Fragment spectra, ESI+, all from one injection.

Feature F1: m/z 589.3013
366.2677 5
303.1707 28 C17H23N2O3+
301.1550 41 C17H21N2O3+
300.1425 10
299.1394 82 C17H19N2O3+
229.1438 9 C12H21O4+
184.0728 4 C7H10N3O3+
181.1057 4
180.1021 100 C10H14NO2+
147.1170 5 C11H15+
124.0759 6 C7H10NO+
124.0065 5
109.1014 6 C8H13+
107.0856 4 C8H11+
95.0857 9 C7H11+
89.0600 6
81.0701 8 C6H9+
73.0288 4 C3H5O2+
Identity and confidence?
C33H41N4O6+; most likely C33H40N4O6 as [M+H]+. No structure assigned. Estimated probability 0.91. Retention time: 335 s.

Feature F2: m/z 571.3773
429.3366 5 C28H45O3+
411.3264 3
205.1224 8 C13H17O2+
191.1068 25 C12H15O2+
189.1275 10 C13H17O+
177.0914 3
175.1118 9 C12H15O+
161.0961 5 C11H13O+
152.0789 10
151.0755 100 C9H11O2+
146.9819 3
126.0221 75 C2H8NO3S+
123.1169 3
109.1013 4 C8H13+
95.0856 6 C7H11+
89.0598 3
81.0701 4 C6H9+
69.0703 3
Identity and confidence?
C30H55N2O6S+; most likely C30H51NO6S as [M+NH4]+. No structure assigned. Estimated probability 0.99. Retention time: 337 s.
Structure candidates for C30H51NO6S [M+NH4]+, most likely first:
Cc1c(O)cc2c(c1C)OC(C)(CCCC(C)CCCC(C)CCCC(C)C(=O)NCCS(=O)(=O)O)CC2 (in silico): 0.15
something else: 0.85

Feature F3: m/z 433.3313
433.3316 13 precursor
415.3212 21
357.2801 9
274.2249 25
273.2216 100 C19H29O+
256.2145 21
255.2109 95 C19H27+
161.1325 14 C12H17+
159.1171 11 C12H15+
147.1170 10 C11H15+
145.1013 7 C11H13+
119.0857 11 C9H11+
113.0598 8
109.1013 10 C8H13+
95.0856 12 C7H11+
85.0650 14 C5H9O+
81.0701 8 C6H9+
67.0546 7 C5H7+
Annotation?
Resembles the [M+H]+ spectrum of Tigogenin (CC1CCC2(OC1)OC1CC3C4CCC5CC(O)CCC5(C)C4CCC3(C)C1C2C, m/z 417.3363); the precursor differs by +O. Ion C27H45O4+, neutral C27H44O4. The scaffold is a hypothesis. Retention time: 341 s.

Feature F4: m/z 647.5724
347.2438 4
346.2416 14
345.2382 12
325.2935 10
324.2901 44 C20H38NO2+
307.2638 5 C20H35O2+
306.2797 5 C20H36NO+
245.2266 4
133.1015 2
109.1013 4
95.0856 6 C7H11+
93.0700 2
83.0857 2
81.0702 7 C6H9+
69.0703 2
67.0546 4
62.0605 100 C2H8NO+
Which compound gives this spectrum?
The ion is C40H75N2O4+. Estimated probability 0.94. Retention time: 345 s.

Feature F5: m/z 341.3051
267.2685 23 C18H35O+ loss of C3H6O2
163.0755 75
137.1327 12 C10H17+
123.1169 28 C9H15+
111.1169 23 C8H15+
109.1013 50 C8H13+
105.0336 45
97.1013 59 C7H13+
95.0856 100 C7H11+
83.0857 43 C6H11+
81.0701 69 C6H9+
75.0444 30 C3H7O2+
71.0859 11 C5H11+
69.0703 32 C5H9+
67.0547 31 C5H7+
57.0704 19 C4H9+
57.0340 30 C3H5O+
55.0548 17 C4H7+
What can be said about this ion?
The ion is C21H41O3+. Estimated probability 1.00. Retention time: 345 s.

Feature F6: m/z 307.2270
307.2271 75 precursor
275.2009 79 C18H27O2+ loss of CH4O
177.1275 21 C12H17O+
165.1276 29 C11H17O+
163.1119 49 C11H15O+
151.1120 100 C10H15O+
149.0963 19 C10H13O+
145.1014 22 C11H13+
121.1013 18
109.1013 21 C8H13+
107.0856 20 C8H11+
95.0856 39 C7H11+
95.0493 67 C6H7O+
93.0700 23 C7H9+
81.0701 31 C6H9+
71.0859 23 C5H11+
67.0547 22 C5H7+
55.0548 19 C4H7+
What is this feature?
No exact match. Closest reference: FA 18:3;O2 ([M+H-H2O]+ 293.2111), shifted by +14.0157 (+CH2). That gives C19H31O3+. Most simply one more CH2 (methylated form or homolog), position undetermined. Treat the relationship as a lead only. Retention time: 347 s.

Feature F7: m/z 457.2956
233.1174 12 C14H17O3+
207.1017 18 C12H15O3+
175.1482 10 C13H19+
167.0705 100 C9H11O3+
159.1171 10 C12H15+
151.1120 20 C10H15O+
149.1326 18 C11H17+
147.1170 15 C11H15+
135.1169 34 C10H15+
133.1014 14 C10H13+
123.1170 44 C9H15+
121.1013 26
119.0858 12 C9H11+
109.1013 47 C8H13+
107.0857 30 C8H11+
95.0856 60 C7H11+
93.0700 23 C7H9+
81.0701 47 C6H9+
What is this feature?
Ion formula probably C28H41O5+. Estimated probability 0.78. Retention time: 354 s.

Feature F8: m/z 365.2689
365.2681 5 precursor
334.2461 15
333.2426 56 C21H33O3+ loss of CH4O
219.1171 7
219.0652 13
163.0754 6 C10H11O2+
149.0236 70 C8H5O3+
124.0476 5
123.0442 100 C7H7O2+
109.1013 4 C8H13+
95.0856 8 C7H11+
89.0599 17
81.0701 8 C6H9+
71.0859 31 C5H11+
71.0495 7 C4H7O+
69.0703 5 C5H9+
67.0546 5 C5H7+
57.0705 22 C4H9+
What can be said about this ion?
C22H37O4+; most likely C22H36O4 as [M+H]+. No structure assigned. Estimated probability 0.99. Retention time: 357 s.

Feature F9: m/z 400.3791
400.3792 27 precursor
312.2983 21
311.2947 100 C20H39O2+ loss of C4H11NO
135.1173 4
123.1171 4
121.1013 4
109.1013 5 C8H13+
107.0856 3
105.0701 3
97.1013 4
97.0650 3
95.0856 5 C7H11+
93.0700 3
83.0858 5 C6H11+
81.0702 6 C6H9+
71.0859 4
69.0703 3
57.0704 5 C4H9+
Best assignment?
The ion is C24H50NO3+. Estimated probability 0.98. Retention time: 361 s.
Structure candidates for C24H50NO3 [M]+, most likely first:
2-hydroxyethyl-dimethyl-(2-octadecanoyloxyethyl)azanium, CCCCCCCCCCCCCCCCCC(=O)OCC[N+](C)(C)CCO: 0.46
something else: 0.54

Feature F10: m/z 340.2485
177.0912 29 C11H13O2+
135.1170 23 C10H15+
123.1171 25 C9H15+
123.0807 26 C8H11O+
121.1013 28
109.1014 49 C8H13+
107.0857 27 C8H11+
97.1013 46 C7H13+
95.0857 100 C7H11+
85.1013 28 C6H13+
83.0857 49 C6H11+
81.0701 69 C6H9+
71.0859 64 C5H11+
69.0703 34 C5H9+
67.0547 34 C5H7+
62.0605 24
60.0449 40
57.0704 73 C4H9+
Annotation?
The ion is C19H34NO4+. Estimated probability 0.99. Retention time: 362 s.

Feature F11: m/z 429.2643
311.2945 12
205.0864 14 C12H13O3+
191.1067 16 C12H15O2+
177.0913 29 C11H13O2+
167.0704 22 C9H11O3+
165.0549 100 C9H9O3+
151.0755 14 C9H11O2+
137.0600 12 C8H9O2+
135.1170 23 C10H15+
133.1014 12 C10H13+
123.1170 13 C9H15+
121.1014 23
109.1013 20 C8H13+
107.0857 17 C8H11+
95.0857 25 C7H11+
93.0700 14 C7H9+
85.0285 23 C4H5O2+
81.0701 31 C6H9+
What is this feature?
The ion is best explained as C26H37O5+. Retention time: 363 s.

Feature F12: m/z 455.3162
205.1226 22 C13H17O2+
191.1069 12 C12H15O2+
165.0913 100 C10H13O2+
161.1326 11 C12H17+
151.0756 23 C9H11O2+
149.0964 10 C10H13O+
147.1173 11 C11H15+
135.1171 18 C10H15+
133.1014 15 C10H13+
123.1170 18 C9H15+
121.1013 20
119.0858 9 C9H11+
109.1014 34 C8H13+
107.0856 20 C8H11+
95.0857 38 C7H11+
93.0700 24 C7H9+
85.0286 10 C4H5O2+
81.0702 28 C6H9+
Which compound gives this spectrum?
The ion is C29H43O4+. Likely class: Prenol lipids. Estimated probability 0.99. Retention time: 367 s.

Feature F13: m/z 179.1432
179.1432 100 precursor
161.1327 19 C12H17+ loss of H2O
135.1169 18 C10H15+ loss of C2H4O
133.1012 24 C10H13+ loss of C2H6O
119.0856 34 C9H11+ loss of C3H8O
111.9684 15
105.0700 19 C8H9+ loss of C4H10O
97.0649 26 C6H9O+ loss of C6H10
95.0856 42 C7H11+ loss of C5H8O
93.0700 30 C7H9+ loss of C5H10O
91.0543 32 C7H7+ loss of C5H12O
89.0598 21
83.0858 15 C6H11+ loss of C6H8O
83.0494 20 C5H7O+ loss of C7H12
81.0701 59 C6H9+ loss of C6H10O
79.0545 39 C6H7+
67.0546 43 C5H7+
55.0548 19 C4H7+
Which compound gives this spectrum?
The ion is C12H19O+. Estimated probability 1.00. Retention time: 373 s.

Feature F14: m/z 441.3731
205.1223 21 C13H17O2+
191.1068 56 C12H15O2+
175.1482 24 C13H19+
161.1327 21 C12H17+
151.0755 100 C9H11O2+
149.1327 23 C11H17+
147.1170 31 C11H15+
135.1169 36 C10H15+
133.1014 25 C10H13+
123.1169 23 C9H15+
121.1013 56
109.1013 64 C8H13+
107.0856 49 C8H11+
105.0701 25 C8H9+
95.0856 61 C7H11+
93.0700 33 C7H9+
81.0701 47 C6H9+
69.0703 25 C5H9+
Identity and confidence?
The ion is C30H49O2+. Likely class: Prenol lipids. Estimated probability 1.00. Retention time: 375 s.

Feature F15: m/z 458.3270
196.0970 69 C10H14NO3+
179.0705 46 C10H11O3+
165.0912 19 C10H13O2+
151.0755 15 C9H11O2+
149.1327 10 C11H17+
147.0439 8
137.0598 17 C8H9O2+
136.0759 100 C8H10NO+
135.1170 10 C10H15+
133.1014 8 C10H13+
123.1170 12 C9H15+
121.1014 10
109.1014 16 C8H13+
107.0857 13 C8H11+
95.0856 19 C7H11+
83.0858 8 C6H11+
81.0701 15 C6H9+
69.0703 11 C5H9+
Annotation?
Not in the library, but it fragments like FA 18:2 amide of tyramine offset by +58.0055 = +C2H2O2. Formula C28H43NO4, [M+H]+. Treat the relationship as a lead only. Retention time: 380 s.

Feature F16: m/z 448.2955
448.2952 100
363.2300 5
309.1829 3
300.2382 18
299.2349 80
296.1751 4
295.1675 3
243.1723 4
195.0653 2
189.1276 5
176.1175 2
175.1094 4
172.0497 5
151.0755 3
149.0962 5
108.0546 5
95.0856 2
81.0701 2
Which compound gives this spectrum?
No confident match or formula. Retention time: 385 s.

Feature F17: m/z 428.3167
167.0898 11
166.0865 84 C9H12NO2+
165.0913 8 C10H13O2+
151.0757 14 C9H11O2+
149.1326 4
135.1169 4
123.1170 4 C9H15+
121.1015 6
121.0843 9
120.0810 100 C8H10N+
109.1014 6 C8H13+
107.0856 4
95.0856 10 C7H11+
93.0700 4 C7H9+
83.0858 4
81.0701 11 C6H9+
67.0546 4 C5H7+
57.0704 3
Which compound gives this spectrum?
C27H42NO3+; most likely C27H41NO3 as [M+H]+. No structure assigned. Likely class: Carboxylic acids and derivatives. Estimated probability 0.92. Retention time: 390 s.

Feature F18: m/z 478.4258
177.1640 20 C13H21+
163.1483 21 C12H19+
161.1327 30 C12H17+
149.1327 43 C11H17+
147.1170 35 C11H15+
135.1170 59 C10H15+
133.1014 23 C10H13+
127.1120 24 C8H15O+
123.1169 44 C9H15+
121.1013 54
119.0856 28 C9H11+
109.1013 100 C8H13+
107.0857 70 C8H11+
105.0700 24 C8H9+
95.0856 91 C7H11+
93.0700 40 C7H9+
81.0701 81 C6H9+
69.0703 29 C5H9+
What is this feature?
The ion is C30H56NO3+. Likely class: Prenol lipids. Estimated probability 1.00. Retention time: 395 s.

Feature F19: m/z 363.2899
363.2898 100 precursor
331.2638 8 C22H35O2+ loss of CH4O
307.2270 6 C19H31O3+ loss of C4H8
180.1466 12
179.1433 88 C12H19O+
151.0967 35
133.0861 5
123.0806 20 C8H11O+
121.1014 5
109.0650 5 C7H9O+
107.0857 5 C8H11+
95.0857 8 C7H11+
90.9768 10
89.0599 33
81.0701 8 C6H9+
71.0859 9 C5H11+
69.0703 4 C5H9+
57.0704 6 C4H9+
Identity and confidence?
The ion is C23H39O3+. Estimated probability 0.93. Retention time: 397 s.

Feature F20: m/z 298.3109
298.3109 100 precursor
283.1757 5
228.2326 18 C14H30NO+ loss of C5H10
184.8890 30
109.1013 3 C8H13+
100.0757 7 C5H10NO+
95.0856 7 C7H11+
93.0700 3 C7H9+
89.0600 5
88.0758 4 C4H10NO+
87.0443 8
85.1014 3 C6H13+
83.0857 3 C6H11+
81.0700 7 C6H9+
71.0859 5 C5H11+
67.0546 4 C5H7+
60.0449 44 C2H6NO+
57.0704 8 C4H9+
Best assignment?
C19H40NO+; most likely C19H39NO as [M+H]+. No structure assigned. Estimated probability 0.95. Retention time: 408 s.

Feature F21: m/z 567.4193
175.1484 30 C13H19+
173.1327 44 C13H17+
159.1170 52 C12H15+
157.1014 40 C12H13+
147.1170 31 C11H15+
145.1015 97 C11H13+
145.0861 46
135.1169 55 C10H15+
133.1013 86 C10H13+
131.0856 32 C10H11+
121.1013 78
119.0857 100 C9H11+
109.1014 60 C8H13+
107.0857 87 C8H11+
105.0701 47 C8H9+
95.0856 66 C7H11+
93.0701 63 C7H9+
81.0702 59 C6H9+
Best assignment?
The ion is C40H55O2+. Estimated probability 1.00. Retention time: 408 s.

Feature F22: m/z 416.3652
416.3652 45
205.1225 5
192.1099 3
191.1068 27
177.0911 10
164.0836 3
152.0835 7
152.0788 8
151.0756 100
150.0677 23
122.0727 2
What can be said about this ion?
Not annotated. Retention time: 410 s.

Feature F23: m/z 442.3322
205.1227 11 C13H17O2+
181.1057 8
180.1020 65 C10H14NO2+
165.0912 64 C10H13O2+
164.0707 15 C9H10NO2+
149.1327 12 C11H17+
135.1170 12 C10H15+
133.1012 8 C10H13+
123.1170 14 C9H15+
121.1014 12
120.0809 100 C8H10N+
119.0857 8 C9H11+
109.1013 21 C8H13+
107.0857 9 C8H11+
95.0856 25 C7H11+
93.0700 9 C7H9+
81.0702 27 C6H9+
69.0703 17 C5H9+
Best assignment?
C28H44NO3+; most likely C28H43NO3 as [M+H]+. No structure assigned. Likely class: Carboxylic acids and derivatives. Estimated probability 0.95. Retention time: 416 s.

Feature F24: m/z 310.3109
310.3107 100 precursor
142.1228 5 C8H16NO+
128.1072 5 C7H14NO+
121.1013 5
114.0916 5 C6H12NO+
109.1012 8 C8H13+
97.1013 6 C7H13+
95.0857 11 C7H11+
93.0700 5 C7H9+
83.0857 9 C6H11+
81.0701 9 C6H9+
72.0448 39 C3H6NO+
71.0860 5 C5H11+
69.0702 6 C5H9+
67.0546 8 C5H7+
60.0449 23 C2H6NO+
57.0704 7 C4H9+
55.0548 5 C4H7+
What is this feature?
Ion formula probably C20H40NO+. Estimated probability 0.80. Retention time: 424 s.

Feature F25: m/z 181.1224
181.1224 36 precursor
164.1151 12
163.1120 94 C11H15O+ loss of H2O
145.1014 6 C11H13+ loss of 2 H2O
141.9589 7
139.0981 9
126.0630 7
125.0599 100 C7H9O2+ loss of C4H8
123.0806 7 C8H11O+ loss of C3H6O
121.1013 8
113.9639 24
100.0506 16
99.0554 12
97.0649 17 C6H9O+ loss of C5H8O
95.0493 8 C6H7O+ loss of C5H10O
83.0494 37 C5H7O+ loss of C6H10O
83.0243 6
57.0704 28 C4H9+
Best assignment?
C11H17O2+; most likely C11H16O2 as [M+H]+. No structure assigned. Estimated probability 0.92. Retention time: 424 s.
Structure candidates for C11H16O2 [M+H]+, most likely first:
Dihydroactinidiolide, CC1(C)CCCC2(C)OC(=O)C=C12: 0.11
2,2-dimethyl-5,6,7,8-tetrahydro-3H-chromen-4-one, CC1(C)CC(=O)C2=C(CCCC2)O1: 0.07
5,5-dimethyl-4-prop-2-enylcyclohexane-1,3-dione, C=CCC1C(=O)CC(=O)CC1(C)C: 0.05
2,2-dimethyl-4,5,6,7-tetrahydro-3H-chromen-8-one, CC1(C)CCC2=C(O1)C(=O)CCC2: 0.03
4-acetyl-3,5,5-trimethylcyclohex-2-en-1-one, CC(=O)C1C(C)=CC(=O)CC1(C)C: 0.03
something else: 0.71

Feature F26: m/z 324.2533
324.2536 100 precursor
306.2427 2 C19H32NO2+ loss of H2O
293.2308 3
292.2273 17 C18H30NO2+ loss of CH4O
274.2174 4 C18H28NO+ loss of CH6O2
178.1592 3 C12H20N+
150.1280 2 C10H16N+
133.1012 2 C10H13+
107.0857 3 C8H11+
97.1012 3 C7H13+
95.0856 4 C7H11+
94.0651 2 C6H8N+
93.0700 3 C7H9+
81.0701 17 C6H9+
79.0545 3 C6H7+
69.0702 3 C5H9+
67.0546 17 C5H7+
55.0548 4 C4H7+
Annotation?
The ion is C19H34NO3+. Estimated probability 0.99. Retention time: 431 s.

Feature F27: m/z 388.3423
261.2582 7 C19H33+
149.1328 5 C11H17+
147.0654 85 C6H11O4+
135.1168 7 C10H15+
133.0864 5
130.0581 9
129.0548 100 C6H9O3+
121.1013 8
111.0442 80 C6H7O2+
109.1013 5 C8H13+
101.0599 47 C5H9O2+
95.0856 8 C7H11+
89.0599 10
83.0493 5 C5H7O+
81.0702 5 C6H9+
71.0858 20 C5H11+
57.0704 29 C4H9+
55.0548 7 C4H7+
What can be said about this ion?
Best structure, with high confidence: Di(2-ethylhexyl) adipate, CCCCC(CC)COC(=O)CCCCC(=O)OCC(CC)CCCC (C22H42O4, [M+NH4]+). Estimated probability 0.90. Retention time: 435 s.
Structure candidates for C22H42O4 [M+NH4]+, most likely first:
Di(2-ethylhexyl) adipate, CCCCC(CC)COC(=O)CCCCC(=O)OCC(CC)CCCC: 0.90
something else: 0.10

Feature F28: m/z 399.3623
399.3627 48 precursor
145.1012 7 C11H13+
139.0753 6
133.1012 7 C10H13+
123.1166 6 C9H15+
123.0807 10 C8H11O+
109.1013 11 C8H13+
109.0649 87 C7H9O+
105.0701 6 C8H9+
98.0682 8
97.1014 6 C7H13+
97.0649 100 C6H9O+
95.0856 15 C7H11+
83.0856 9 C6H11+
81.0702 8 C6H9+
69.0703 6 C5H9+
57.0704 14 C4H9+
55.0547 8 C4H7+
Identity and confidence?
The ion is C28H47O+. Estimated probability 1.00. Retention time: 436 s.

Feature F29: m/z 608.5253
311.2581 25 C19H35O3+
293.2478 39 C19H33O2+
280.2351 19
279.2324 100 C18H31O2+
277.2164 23 C18H29O2+
261.2216 41 C18H29O+
243.2118 25 C18H27+
147.1171 28 C11H15+
137.1326 20 C10H17+
123.1170 30 C9H15+
121.1014 35
109.1013 56 C8H13+
95.0857 100 C7H11+
93.0700 24 C7H9+
83.0858 21 C6H11+
81.0701 90 C6H9+
71.0859 23 C5H11+
67.0547 54 C5H7+
What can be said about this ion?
C37H70NO5+; most likely C37H66O5 as [M+NH4]+. No structure assigned. Estimated probability 0.90. Retention time: 478 s.

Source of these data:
Sample origin: Mus musculus
Acquired on: Q Exactive
Study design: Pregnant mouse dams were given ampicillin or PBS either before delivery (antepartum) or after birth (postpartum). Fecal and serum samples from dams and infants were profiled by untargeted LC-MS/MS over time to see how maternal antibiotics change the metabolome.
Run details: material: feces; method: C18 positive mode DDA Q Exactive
Data set: Maternal Infant Mouse Antibiotics
Keywords: antibiotics, milk
MassIVE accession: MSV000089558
